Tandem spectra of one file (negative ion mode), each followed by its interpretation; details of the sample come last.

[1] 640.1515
57.0344 3
61.9883 100
99.0451 2
101.0243 1
117.0346 2
119.0502 3
125.0244 2
145.0294 13 C9H5O2-
163.0401 3
431.1190 2
433.1137 5 C21H21O10-
475.1237 6 C23H23O11-
515.1554 3
577.1553 2
What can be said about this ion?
The ion is best explained as C27H30NO17-. Energy setting: 27.5.

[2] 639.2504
59.0138 18 C2H3O2-
71.0138 20 C3H3O2-
75.0087 22 C2H3O3-
85.0295 22 C4H5O2-
99.0088 28 C4H3O3-
113.0245 26 C5H5O3-
165.1284 35 C11H17O-
183.1389 69 C11H19O2-
227.1286 10 C12H19O4-
249.0613 17 C9H13O8-
267.0720 26 C9H15O9-
459.1870 36 C21H31O11-
477.1973 100 C21H33O12-
639.2495 53 C27H43O17- precursor
What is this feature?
The ion is C27H43O17-. Estimated probability 0.99. Energy setting: 27.5.

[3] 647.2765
59.0138 48 C2H3O2-
71.0138 16 C3H3O2-
85.0296 4 C4H5O2-
89.0244 20 C3H5O3-
101.0244 12 C4H5O3-
113.0244 7 C5H5O3-
119.0350 8 C4H7O4-
119.0499 4 C8H7O-
143.0717 2
163.0401 7 C9H7O3-
195.0511 5 C6H11O7-
323.1346 100 C13H23O9-
324.1386 6
341.0873 3
Identity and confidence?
The ion is C26H47O18-. Estimated probability 0.98. Energy setting: 27.5.

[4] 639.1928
59.0138 13 C2H3O2-
71.0138 12 C3H3O2-
75.0088 11 C2H3O3-
85.0296 15 C4H5O2-
99.0089 8 C4H3O3-
113.0243 13 C5H5O3-
134.0375 28 C8H6O2-•
149.0246 8 C8H5O3-
150.0322 23 C8H6O3-•
151.0402 8 C8H7O3-
165.0557 21 C9H9O3-
193.0504 17 C10H9O4-
249.0613 20 C9H13O8-
639.1926 100 C29H35O16- precursor
What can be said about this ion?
Ion C29H35O16-, likely [M-H]- of C29H36O16; structure open. Estimated probability 0.99. Energy setting: 27.5.
Possible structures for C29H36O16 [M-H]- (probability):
  COc1cc(C(O)C(CO)Oc2ccc(C=CC(=O)OCC(O)COC3OC(C(=O)O)C(O)C(O)C3O)cc2OC)ccc1O (0.43)
  other (0.57)

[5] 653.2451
59.0138 36 C2H3O2-
71.0138 25 C3H3O2-
89.0244 17 C3H5O3-
101.0245 12 C4H5O3-
150.0322 54 C8H6O3-•
165.0556 61 C9H9O3-
179.0345 11 C9H7O4-
194.0581 12 C10H10O4-•
195.0662 71 C10H11O4-
209.0818 29 C11H13O4-
344.1258 14
359.1501 35 C20H23O6-
491.1917 25 C25H31O10-
653.2446 100 C31H41O15- precursor
Identity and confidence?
Ion C31H41O15-, likely [M-H]- of C31H42O15; structure open. Estimated probability 1.00. Energy setting: 27.5.
Possible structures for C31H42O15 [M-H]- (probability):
  COc1cc(C2c3cc(O)c(OC)cc3CC(CO)C2COC2OCC(O)C(O)C2OC2OC(CO)C(O)C(O)C2O)ccc1O (in silico) (0.18)
  COc1cc(C2c3cc(O)c(OC)cc3CC(CO)C2COC2OC(CO)C(O)C(O)C2OC2OCC(O)(CO)C2O)ccc1O (0.03)
  other (0.79)

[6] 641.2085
59.0138 13 C2H3O2-
71.0139 2
75.0087 5 C2H3O3-
85.0295 3
108.0217 48 C6H4O2-•
109.0297 13 C6H5O2-
152.0114 95 C7H4O4-•
153.0191 6 C7H5O4-
163.0401 3
197.1187 3
399.0929 15 C17H19O11-
417.1038 10 C17H21O12-
597.2169 4
641.2079 100 C29H37O16- precursor
Which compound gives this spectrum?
Ion C29H37O16-, likely [M-H]- of C29H38O16; structure open. Estimated probability 0.93. Energy setting: 27.5.

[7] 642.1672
59.0137 6 C2H3O2-
71.0139 8 C3H3O2-
75.0087 19 C2H3O3-
85.0294 8 C4H5O2-
87.0088 7 C3H3O3-
119.0502 22 C8H7O-
129.0193 12 C5H5O4-
145.0300 4 C9H5O2-
159.0294 4 C6H7O5-
163.0401 32 C9H7O3-
177.0404 34 C6H9O6-
195.0509 48 C6H11O7-
341.0872 100 C15H17O9-
342.0904 6
Which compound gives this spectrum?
Tentative composition C27H32NO17-. Estimated probability 0.72. Energy setting: 27.5.

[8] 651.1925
119.0502 89 C8H7O-
120.0535 3
163.0400 100 C9H7O3-
164.0433 4
179.0561 1
325.0922 3
What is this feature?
The ion is C30H35O16-. Estimated probability 1.00. Energy setting: 27.5.
Possible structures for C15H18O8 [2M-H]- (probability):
  O=C(O)C=Cc1ccccc1OC1OC(CO)C(O)C(O)C1O (0.30)
  O=C(O)C=Cc1ccc(OC2OC(CO)C(O)C(O)C2O)cc1 (0.12)
  other (0.58)

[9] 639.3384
59.0138 18 C2H3O2-
61.9883 14
71.0138 19 C3H3O2-
125.0972 13 C8H13O-
171.1026 46 C9H15O3-
209.1183 19 C12H17O3-
211.1337 19 C12H19O3-
233.1544 36 C15H21O2-
249.1493 23 C15H21O3-
385.2381 25 C24H33O4-
403.2486 35 C24H35O5-
621.3275 100 C33H49O11- (H2O lost)
622.3312 14
639.3383 53 C33H51O12- precursor
Annotation?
Tentative composition C33H51O12-. Estimated probability 0.63. Energy setting: 27.5.

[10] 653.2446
57.0345 15 C3H5O-
59.0137 67 C2H3O2-
71.0138 57 C3H3O2-
85.0295 82 C4H5O2-
89.0244 81 C3H5O3-
101.0244 29 C4H5O3-
113.0244 100 C5H5O3-
119.0349 32 C4H7O4-
131.0349 68 C5H7O4-
143.0348 13 C6H7O4-
161.0457 12 C6H9O5-
179.0560 78 C6H11O6-
341.1391 16 C20H21O5-
653.2445 40 C31H41O15- precursor
Identity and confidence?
Ion C31H41O15-, likely [M-H]- of C31H42O15; structure open. Estimated probability 0.83. Energy setting: 27.5.

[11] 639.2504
57.0345 7 C3H5O-
59.0138 21 C2H3O2-
61.9883 20
71.0138 17 C3H3O2-
75.0087 19 C2H3O3-
85.0295 21 C4H5O2-
87.0087 7 C3H3O3-
87.0451 21 C4H7O2-
99.0087 6 C4H3O3-
113.0244 19 C5H5O3-
125.0245 7 C6H5O3-
271.0974 26 C16H15O4-
595.2603 100 C26H43O15- (CO2 lost)
596.2646 11
What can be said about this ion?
The ion is C27H43O17-. Estimated probability 0.96. Energy setting: 27.5.

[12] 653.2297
59.0138 28 C2H3O2-
71.0138 18 C3H3O2-
75.0087 12 C2H3O3-
85.0295 14 C4H5O2-
89.0244 9 C3H5O3-
99.0088 7 C4H3O3-
101.0244 5 C4H5O3-
113.0245 17 C5H5O3-
179.1077 18 C11H15O2-
249.0617 15 C9H13O8-
267.0719 8 C9H15O9-
429.1758 7
473.1662 23 C21H29O12-
653.2290 100 C27H41O18- precursor
What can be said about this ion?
The ion is C27H41O18-. Estimated probability 0.99. Energy setting: 27.5.

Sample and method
Organism listed for the study: Robinia pseudoacacia
MS platform: Q Exactive
Dataset: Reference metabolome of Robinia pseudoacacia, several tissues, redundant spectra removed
